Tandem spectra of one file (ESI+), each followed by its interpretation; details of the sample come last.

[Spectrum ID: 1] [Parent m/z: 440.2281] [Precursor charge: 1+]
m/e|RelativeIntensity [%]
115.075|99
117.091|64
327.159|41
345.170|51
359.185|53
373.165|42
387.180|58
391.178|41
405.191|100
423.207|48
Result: C22H34NO8+; most likely C22H30O8 as [M+NH4]+. No structure assigned. (p = 0.98). Retention time: 442 s.
Peak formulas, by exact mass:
115.075 C6H11O2+
117.091 C6H13O2+
327.159 C20H23O4+
345.170 C20H25O5+
359.185 C21H27O5+
373.165 C21H25O6+
387.180 C22H27O6+
405.191 C22H29O7+

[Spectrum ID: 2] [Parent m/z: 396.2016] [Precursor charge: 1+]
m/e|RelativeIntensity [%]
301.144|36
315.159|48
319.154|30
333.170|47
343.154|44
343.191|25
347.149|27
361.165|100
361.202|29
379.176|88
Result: C20H30NO7+; most likely C20H26O7 as [M+NH4]+. No structure assigned. (p = 0.96). Retention time: 432 s.
Peak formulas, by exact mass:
301.144 C18H21O4+
315.159 C19H23O4+
319.154 C18H23O5+
333.170 C19H25O5+
343.154 C20H23O5+
347.149 C19H23O6+
361.165 C20H25O6+
379.176 C20H27O7+

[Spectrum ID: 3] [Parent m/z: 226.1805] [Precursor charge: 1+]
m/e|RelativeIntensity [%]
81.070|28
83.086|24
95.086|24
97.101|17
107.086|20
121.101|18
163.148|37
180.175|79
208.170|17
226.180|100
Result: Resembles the [M+H-H2O]+ spectrum of Brassylic acid (O=C(O)CCCCCCCCCCCC(=O)O, m/z 227.1642); the precursor differs by +HN -O. That gives C13H24NO2+. Reads as O replaced by NH (such as acid to amide). The scaffold is a hypothesis. Retention time: 445 s.
Peak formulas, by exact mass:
81.070 C6H9+
83.086 C6H11+
95.086 C7H11+
97.101 C7H13+
107.086 C8H11+
121.101 C9H13+
163.148 C12H19+
180.175 C12H22N+
208.170 C13H22NO+
226.180 C13H24NO2+ (precursor)

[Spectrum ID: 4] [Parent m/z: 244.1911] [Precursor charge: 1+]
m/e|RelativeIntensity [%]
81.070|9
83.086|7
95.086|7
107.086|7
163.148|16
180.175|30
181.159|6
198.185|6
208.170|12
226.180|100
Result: C13H26NO3+; most likely C13H25NO3 as [M+H]+. No structure assigned. (p = 0.99). Retention time: 447 s.
Structure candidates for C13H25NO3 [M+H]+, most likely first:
21% 13-amino-13-oxotridecanoic acid, NC(=O)CCCCCCCCCCCC(=O)O (in silico)
79% other
Peak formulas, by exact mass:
81.070 C6H9+
83.086 C6H11+
95.086 C7H11+
107.086 C8H11+
163.148 C12H19+
180.175 C12H22N+
181.159 C12H21O+
198.185 C12H24NO+
208.170 C13H22NO+
226.180 C13H24NO2+

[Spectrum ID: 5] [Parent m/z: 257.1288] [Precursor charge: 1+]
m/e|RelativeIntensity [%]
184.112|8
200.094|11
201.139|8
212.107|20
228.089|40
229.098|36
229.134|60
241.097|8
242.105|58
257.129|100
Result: Ion formula C15H17N2O2+; adduct and structure open. (p = 1.00). Retention time: 445 s.
Peak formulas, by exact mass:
184.112 C13H14N+
200.094 C12H12N2O+•
201.139 C13H17N2+
212.107 C14H14NO+
228.089 C13H12N2O2+•
229.098 C13H13N2O2+
229.134 C14H17N2O+
241.097 C14H13N2O2+
242.105 C14H14N2O2+•
257.129 C15H17N2O2+ (precursor)

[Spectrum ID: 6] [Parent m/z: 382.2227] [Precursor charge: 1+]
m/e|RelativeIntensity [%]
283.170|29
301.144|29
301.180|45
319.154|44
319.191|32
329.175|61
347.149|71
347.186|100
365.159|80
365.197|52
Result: C20H32NO6+; most likely C20H28O6 as [M+NH4]+. No structure assigned. (p = 0.96). Retention time: 430 s.
Peak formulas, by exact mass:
283.170 C19H23O2+
301.144 C18H21O4+
301.180 C19H25O3+
319.154 C18H23O5+
319.191 C19H27O4+
329.175 C20H25O4+
347.186 C20H27O5+
365.197 C20H29O6+

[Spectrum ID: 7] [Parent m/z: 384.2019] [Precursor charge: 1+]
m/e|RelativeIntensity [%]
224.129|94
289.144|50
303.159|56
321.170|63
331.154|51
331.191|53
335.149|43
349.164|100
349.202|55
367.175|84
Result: Ion formula C19H30NO7+; adduct and structure open. (p = 1.00). Retention time: 438 s.
Peak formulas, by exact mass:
224.129 C12H18NO3+
289.144 C17H21O4+
303.159 C18H23O4+
321.170 C18H25O5+
331.154 C19H23O5+
335.149 C18H23O6+
349.164 C19H25O6+
367.175 C19H27O7+

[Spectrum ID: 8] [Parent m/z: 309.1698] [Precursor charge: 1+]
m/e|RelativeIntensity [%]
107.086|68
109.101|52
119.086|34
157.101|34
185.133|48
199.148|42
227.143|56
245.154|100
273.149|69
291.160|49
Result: Ion formula C17H25O5+; adduct and structure open. (p = 1.00). Retention time: 438 s.
Peak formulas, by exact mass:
107.086 C8H11+
109.101 C8H13+
119.086 C9H11+
157.101 C12H13+
185.133 C14H17+
199.148 C15H19+
227.143 C16H19O+
245.154 C16H21O2+
273.149 C17H21O3+
291.160 C17H23O4+

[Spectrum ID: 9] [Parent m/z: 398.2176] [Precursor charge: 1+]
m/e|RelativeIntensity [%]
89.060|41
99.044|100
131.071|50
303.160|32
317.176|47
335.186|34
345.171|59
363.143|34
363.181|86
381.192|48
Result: C20H32NO7+; most likely C20H28O7 as [M+NH4]+. No structure assigned. (p = 0.97). Retention time: 430 s.
Peak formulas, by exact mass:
89.060 C4H9O2+
99.044 C5H7O2+
131.071 C6H11O3+
303.160 C18H23O4+
317.176 C19H25O4+
335.186 C19H27O5+
345.171 C20H25O5+
363.181 C20H27O6+
381.192 C20H29O7+

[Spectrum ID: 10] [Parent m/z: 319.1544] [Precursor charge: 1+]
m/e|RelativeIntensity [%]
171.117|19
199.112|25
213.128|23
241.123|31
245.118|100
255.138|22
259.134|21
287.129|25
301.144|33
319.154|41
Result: Ion formula C18H23O5+; adduct and structure open. Possibly formed in the source. (p = 1.00). Retention time: 427 s.
Peak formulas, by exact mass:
171.117 C13H15+
199.112 C14H15O+
213.128 C15H17O+
241.123 C16H17O2+
245.118 C15H17O3+
255.138 C17H19O2+
259.134 C16H19O3+
287.129 C17H19O4+
301.144 C18H21O4+
319.154 C18H23O5+ (precursor)

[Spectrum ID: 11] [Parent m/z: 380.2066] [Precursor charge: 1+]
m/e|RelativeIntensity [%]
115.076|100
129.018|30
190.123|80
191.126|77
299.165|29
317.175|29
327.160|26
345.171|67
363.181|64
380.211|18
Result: Ion formula C20H30NO6+; adduct and structure open. (p = 0.99). Retention time: 435 s.
Peak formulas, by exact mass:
115.076 C6H11O2+
129.018 C5H5O4+
190.123 C12H16NO+
299.165 C19H23O3+
317.175 C19H25O4+
327.160 C20H23O4+
345.171 C20H25O5+
363.181 C20H27O6+
380.211 C20H30NO6+ (precursor)

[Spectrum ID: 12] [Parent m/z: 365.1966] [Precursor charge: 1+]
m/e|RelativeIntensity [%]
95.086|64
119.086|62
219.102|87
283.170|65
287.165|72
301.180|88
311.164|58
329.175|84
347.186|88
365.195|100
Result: C20H29O6+; most likely C20H28O6 as [M+H]+. No structure assigned. (p = 0.95). Retention time: 426 s.
Peak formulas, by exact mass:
95.086 C7H11+
119.086 C9H11+
219.102 C13H15O3+
283.170 C19H23O2+
287.165 C18H23O3+
301.180 C19H25O3+
311.164 C20H23O3+
329.175 C20H25O4+
347.186 C20H27O5+
365.195 C20H29O6+ (precursor)

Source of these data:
Source given for the study: environmental samples
Acquired on: Q Exactive
Study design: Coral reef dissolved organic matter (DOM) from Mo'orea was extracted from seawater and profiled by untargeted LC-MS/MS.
Setting: coral reef, Mo'orea
Method: Q Exactive LC-MS/MS, PPL extract
Material: seawater DOM (PPL extract)
Title: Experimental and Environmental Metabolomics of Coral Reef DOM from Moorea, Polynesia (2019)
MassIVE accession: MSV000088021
